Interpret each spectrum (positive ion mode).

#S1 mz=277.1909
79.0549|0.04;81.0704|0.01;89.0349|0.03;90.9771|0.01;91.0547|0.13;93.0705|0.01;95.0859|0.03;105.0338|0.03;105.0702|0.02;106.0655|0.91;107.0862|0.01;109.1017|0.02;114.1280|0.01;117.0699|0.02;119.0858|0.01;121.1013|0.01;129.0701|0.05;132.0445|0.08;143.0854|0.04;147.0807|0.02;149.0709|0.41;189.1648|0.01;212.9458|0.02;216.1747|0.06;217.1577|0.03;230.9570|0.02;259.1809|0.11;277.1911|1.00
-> Likely formula C16H24N2O2 ([M+H]+, ion C16H25N2O2+). Estimated probability 0.91. Retention time: 351 s.

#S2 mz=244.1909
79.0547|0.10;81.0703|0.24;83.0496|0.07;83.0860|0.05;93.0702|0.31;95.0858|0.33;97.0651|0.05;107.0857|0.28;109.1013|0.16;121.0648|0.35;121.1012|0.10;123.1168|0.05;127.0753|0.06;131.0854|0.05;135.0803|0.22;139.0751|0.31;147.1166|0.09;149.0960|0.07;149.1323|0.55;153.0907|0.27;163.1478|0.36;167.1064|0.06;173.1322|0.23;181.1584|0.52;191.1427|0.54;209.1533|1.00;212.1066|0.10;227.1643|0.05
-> Likely formula C13H22O3 ([M+NH4]+, ion C13H26NO3+). Estimated probability 0.95. Retention time: 357 s.

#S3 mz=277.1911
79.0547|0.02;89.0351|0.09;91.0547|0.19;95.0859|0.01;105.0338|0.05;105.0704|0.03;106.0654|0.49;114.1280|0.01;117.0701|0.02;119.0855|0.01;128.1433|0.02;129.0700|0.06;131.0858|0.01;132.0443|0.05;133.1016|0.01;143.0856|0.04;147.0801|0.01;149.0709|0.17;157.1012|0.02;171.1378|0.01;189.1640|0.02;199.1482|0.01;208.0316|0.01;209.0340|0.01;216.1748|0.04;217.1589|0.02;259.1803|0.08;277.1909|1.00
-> Ion formula C16H25N2O2+; adduct and structure open. Estimated probability 1.00. Retention time: 357 s.

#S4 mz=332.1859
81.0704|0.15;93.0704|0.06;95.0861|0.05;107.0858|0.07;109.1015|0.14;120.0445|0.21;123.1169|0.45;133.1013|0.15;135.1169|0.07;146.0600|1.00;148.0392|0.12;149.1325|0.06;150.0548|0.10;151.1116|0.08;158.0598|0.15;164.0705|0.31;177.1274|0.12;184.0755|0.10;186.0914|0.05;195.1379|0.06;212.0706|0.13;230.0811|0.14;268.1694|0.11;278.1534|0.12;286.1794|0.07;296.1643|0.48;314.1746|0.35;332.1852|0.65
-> Ion formula C19H26NO4+; adduct and structure open. Estimated probability 1.00. Retention time: 354 s.

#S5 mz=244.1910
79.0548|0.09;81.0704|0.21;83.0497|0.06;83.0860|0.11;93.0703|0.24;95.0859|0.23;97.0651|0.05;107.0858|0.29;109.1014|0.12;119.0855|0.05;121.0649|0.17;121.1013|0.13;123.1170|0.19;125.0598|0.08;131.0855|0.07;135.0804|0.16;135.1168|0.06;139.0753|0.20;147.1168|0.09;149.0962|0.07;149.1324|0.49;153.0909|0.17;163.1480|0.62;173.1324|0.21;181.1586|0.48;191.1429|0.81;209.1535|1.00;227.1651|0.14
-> Likely formula C13H22O3 ([M+NH4]+, ion C13H26NO3+). Estimated probability 0.98. Retention time: 362 s.

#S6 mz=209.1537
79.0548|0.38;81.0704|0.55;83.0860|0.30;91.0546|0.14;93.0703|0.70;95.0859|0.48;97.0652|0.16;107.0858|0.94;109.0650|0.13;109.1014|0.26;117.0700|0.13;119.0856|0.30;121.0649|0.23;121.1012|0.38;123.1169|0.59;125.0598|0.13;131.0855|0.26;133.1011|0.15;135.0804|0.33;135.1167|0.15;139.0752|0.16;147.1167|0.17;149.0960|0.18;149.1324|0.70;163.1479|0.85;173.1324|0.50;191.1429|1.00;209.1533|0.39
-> Ion formula C13H21O2+; adduct and structure open. Estimated probability 1.00. Retention time: 345 s.

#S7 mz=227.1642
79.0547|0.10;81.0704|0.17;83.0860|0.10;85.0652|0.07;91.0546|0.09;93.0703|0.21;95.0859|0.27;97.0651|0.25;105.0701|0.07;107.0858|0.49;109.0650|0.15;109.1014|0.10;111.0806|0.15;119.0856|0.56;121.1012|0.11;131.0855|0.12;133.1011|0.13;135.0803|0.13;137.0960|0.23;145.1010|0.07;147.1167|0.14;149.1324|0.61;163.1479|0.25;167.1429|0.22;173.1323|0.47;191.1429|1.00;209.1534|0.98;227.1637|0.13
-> Ion formula C13H23O3+; adduct and structure open. Estimated probability 1.00. Retention time: 341 s.

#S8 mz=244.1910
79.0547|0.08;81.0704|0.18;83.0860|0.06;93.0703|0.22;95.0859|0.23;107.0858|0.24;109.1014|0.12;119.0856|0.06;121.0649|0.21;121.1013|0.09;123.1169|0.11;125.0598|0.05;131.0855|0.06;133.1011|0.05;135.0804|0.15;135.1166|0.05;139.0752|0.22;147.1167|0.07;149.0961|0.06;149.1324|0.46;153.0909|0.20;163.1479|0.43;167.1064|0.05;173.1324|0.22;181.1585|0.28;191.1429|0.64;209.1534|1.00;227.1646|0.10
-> Likely formula C13H22O3 ([M+NH4]+, ion C13H26NO3+). Estimated probability 0.98. Retention time: 351 s.

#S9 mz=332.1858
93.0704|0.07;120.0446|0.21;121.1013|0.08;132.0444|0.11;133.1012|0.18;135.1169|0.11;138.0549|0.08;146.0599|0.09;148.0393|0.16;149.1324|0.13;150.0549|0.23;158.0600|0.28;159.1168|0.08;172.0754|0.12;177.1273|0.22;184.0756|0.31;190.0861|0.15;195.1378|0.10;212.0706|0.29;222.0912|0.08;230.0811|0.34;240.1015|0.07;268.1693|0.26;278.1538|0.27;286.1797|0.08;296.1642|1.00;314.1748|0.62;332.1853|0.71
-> Precursor ion composition C19H26NO4+; no structure assigned. Retention time: 348 s.

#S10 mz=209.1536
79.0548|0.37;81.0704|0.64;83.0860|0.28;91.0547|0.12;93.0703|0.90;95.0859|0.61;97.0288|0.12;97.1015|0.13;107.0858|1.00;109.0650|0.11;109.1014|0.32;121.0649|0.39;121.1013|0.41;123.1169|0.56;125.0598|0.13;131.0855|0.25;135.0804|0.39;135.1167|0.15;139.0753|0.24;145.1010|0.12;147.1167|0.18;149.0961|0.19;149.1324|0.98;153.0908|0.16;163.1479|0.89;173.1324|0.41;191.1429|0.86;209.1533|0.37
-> Ion formula C13H21O2+; adduct and structure open. Estimated probability 1.00. Possibly an in-source product of S5. Retention time: 361 s.

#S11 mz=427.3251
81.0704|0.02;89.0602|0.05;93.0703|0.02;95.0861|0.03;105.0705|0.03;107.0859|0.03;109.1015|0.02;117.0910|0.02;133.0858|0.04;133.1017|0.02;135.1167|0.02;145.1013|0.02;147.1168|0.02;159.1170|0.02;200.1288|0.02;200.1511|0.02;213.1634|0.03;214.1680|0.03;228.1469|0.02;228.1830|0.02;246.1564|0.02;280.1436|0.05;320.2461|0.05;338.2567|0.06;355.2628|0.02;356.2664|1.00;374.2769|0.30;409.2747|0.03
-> No confident match or formula. Retention time: 366 s.

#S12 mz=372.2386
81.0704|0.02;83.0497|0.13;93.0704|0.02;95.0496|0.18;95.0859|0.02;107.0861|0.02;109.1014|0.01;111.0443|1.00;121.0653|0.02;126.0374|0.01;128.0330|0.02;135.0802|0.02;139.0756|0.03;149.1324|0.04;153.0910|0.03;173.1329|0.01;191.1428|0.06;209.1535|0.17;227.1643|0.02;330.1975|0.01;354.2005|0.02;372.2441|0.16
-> Likely formula C19H30O6 ([M+NH4]+, ion C19H34NO6+). Estimated probability 0.98. Retention time: 345 s.

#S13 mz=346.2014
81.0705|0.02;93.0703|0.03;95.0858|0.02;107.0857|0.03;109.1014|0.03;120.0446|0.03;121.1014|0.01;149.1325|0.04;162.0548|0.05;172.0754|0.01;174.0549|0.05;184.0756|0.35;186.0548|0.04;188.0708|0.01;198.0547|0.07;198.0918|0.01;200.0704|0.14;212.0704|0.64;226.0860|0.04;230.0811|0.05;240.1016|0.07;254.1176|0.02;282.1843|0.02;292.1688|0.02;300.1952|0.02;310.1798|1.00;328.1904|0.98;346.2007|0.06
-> Formula only (level 4): ion C20H28NO4+; adduct uncertain. Retention time: 364 s.

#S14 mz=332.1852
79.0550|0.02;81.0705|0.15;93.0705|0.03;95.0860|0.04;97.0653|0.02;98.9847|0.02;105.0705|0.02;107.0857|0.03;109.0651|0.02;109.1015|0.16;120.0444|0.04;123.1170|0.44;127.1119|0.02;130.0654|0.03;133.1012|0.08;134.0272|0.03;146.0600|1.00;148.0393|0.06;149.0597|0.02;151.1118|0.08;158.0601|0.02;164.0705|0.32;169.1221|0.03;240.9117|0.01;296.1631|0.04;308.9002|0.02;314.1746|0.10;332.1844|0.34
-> Ion formula C19H26NO4+; adduct and structure open. Estimated probability 1.00. Retention time: 359 s.

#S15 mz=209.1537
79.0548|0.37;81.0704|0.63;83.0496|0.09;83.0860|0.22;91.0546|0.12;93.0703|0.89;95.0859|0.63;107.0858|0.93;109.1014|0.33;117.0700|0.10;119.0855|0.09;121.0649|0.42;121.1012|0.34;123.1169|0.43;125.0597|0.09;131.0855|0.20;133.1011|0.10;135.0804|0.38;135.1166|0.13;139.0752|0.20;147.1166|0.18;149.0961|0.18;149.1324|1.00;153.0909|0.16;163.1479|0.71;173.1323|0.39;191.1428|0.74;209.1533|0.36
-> Ion formula C13H21O2+; adduct and structure open. Estimated probability 1.00. Retention time: 350 s.

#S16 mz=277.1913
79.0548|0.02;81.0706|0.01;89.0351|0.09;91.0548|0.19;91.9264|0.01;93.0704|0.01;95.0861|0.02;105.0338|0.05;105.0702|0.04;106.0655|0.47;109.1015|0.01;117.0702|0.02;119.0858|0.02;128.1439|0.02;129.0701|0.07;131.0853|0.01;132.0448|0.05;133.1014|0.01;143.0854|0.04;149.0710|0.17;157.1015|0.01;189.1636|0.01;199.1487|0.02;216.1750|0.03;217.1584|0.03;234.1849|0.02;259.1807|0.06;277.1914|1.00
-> Likely formula C16H24N2O2 ([M+H]+, ion C16H25N2O2+). Estimated probability 0.91. Retention time: 363 s.

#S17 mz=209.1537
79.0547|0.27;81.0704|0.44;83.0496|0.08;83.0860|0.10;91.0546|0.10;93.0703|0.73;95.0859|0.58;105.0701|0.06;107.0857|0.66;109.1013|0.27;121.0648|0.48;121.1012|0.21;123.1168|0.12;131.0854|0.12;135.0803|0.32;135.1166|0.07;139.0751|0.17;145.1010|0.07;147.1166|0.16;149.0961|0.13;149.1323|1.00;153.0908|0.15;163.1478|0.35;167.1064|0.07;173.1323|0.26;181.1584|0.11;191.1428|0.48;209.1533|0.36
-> Ion formula C13H21O2+; adduct and structure open. Estimated probability 1.00. Retention time: 356 s.

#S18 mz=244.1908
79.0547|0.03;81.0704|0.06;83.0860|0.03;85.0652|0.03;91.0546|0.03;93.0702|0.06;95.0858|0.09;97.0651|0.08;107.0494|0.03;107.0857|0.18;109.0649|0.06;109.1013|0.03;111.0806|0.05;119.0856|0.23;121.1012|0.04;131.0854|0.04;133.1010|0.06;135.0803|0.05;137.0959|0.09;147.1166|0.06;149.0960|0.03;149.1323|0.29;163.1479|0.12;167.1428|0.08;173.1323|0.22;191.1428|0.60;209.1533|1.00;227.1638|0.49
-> Likely formula C13H22O3 ([M+NH4]+, ion C13H26NO3+). Estimated probability 0.97. Retention time: 340 s.

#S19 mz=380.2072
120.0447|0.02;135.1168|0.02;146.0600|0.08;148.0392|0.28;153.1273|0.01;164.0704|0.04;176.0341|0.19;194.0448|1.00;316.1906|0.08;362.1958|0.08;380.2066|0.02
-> Likely formula C20H29NO6 ([M+H]+, ion C20H30NO6+). Likely class: Carboxylic acids and derivatives. Estimated probability 0.98. Retention time: 343 s.

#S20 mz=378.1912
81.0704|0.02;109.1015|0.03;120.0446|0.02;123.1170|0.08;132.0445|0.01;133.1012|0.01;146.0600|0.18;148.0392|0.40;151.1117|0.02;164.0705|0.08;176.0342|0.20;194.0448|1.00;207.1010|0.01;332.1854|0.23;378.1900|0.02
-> Likely formula C20H27NO6 ([M+H]+, ion C20H28NO6+). Likely class: Carboxylic acids and derivatives. Estimated probability 0.96. Retention time: 360 s.

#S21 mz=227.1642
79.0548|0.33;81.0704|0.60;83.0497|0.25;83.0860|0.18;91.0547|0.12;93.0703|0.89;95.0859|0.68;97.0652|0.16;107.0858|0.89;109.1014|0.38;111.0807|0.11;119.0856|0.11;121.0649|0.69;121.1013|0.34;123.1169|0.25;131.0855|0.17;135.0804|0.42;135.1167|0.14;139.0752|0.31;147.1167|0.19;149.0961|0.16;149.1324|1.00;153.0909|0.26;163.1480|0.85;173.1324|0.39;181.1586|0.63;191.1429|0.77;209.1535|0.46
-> Likely formula C13H22O3 ([M+H]+, ion C13H23O3+). Estimated probability 0.80. Retention time: 356 s.

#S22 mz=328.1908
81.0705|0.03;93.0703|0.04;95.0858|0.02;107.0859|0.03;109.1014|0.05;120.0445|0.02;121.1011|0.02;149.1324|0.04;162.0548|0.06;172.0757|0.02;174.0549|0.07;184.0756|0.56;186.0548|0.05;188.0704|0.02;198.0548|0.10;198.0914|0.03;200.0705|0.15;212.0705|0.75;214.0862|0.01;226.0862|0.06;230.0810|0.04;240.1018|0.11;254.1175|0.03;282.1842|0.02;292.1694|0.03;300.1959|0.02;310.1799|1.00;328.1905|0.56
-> The ion is best explained as C20H26NO3+. Retention time: 359 s.

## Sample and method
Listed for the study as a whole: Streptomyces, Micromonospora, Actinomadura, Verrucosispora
Acquired on: Q Exactive
Method: Q Exactive, C18, positive mode
Extract: ethyl acetate
Medium: medium A1
Time: 7 days
Material: bacterial culture crude extract
Strain: PTE-036
Dataset: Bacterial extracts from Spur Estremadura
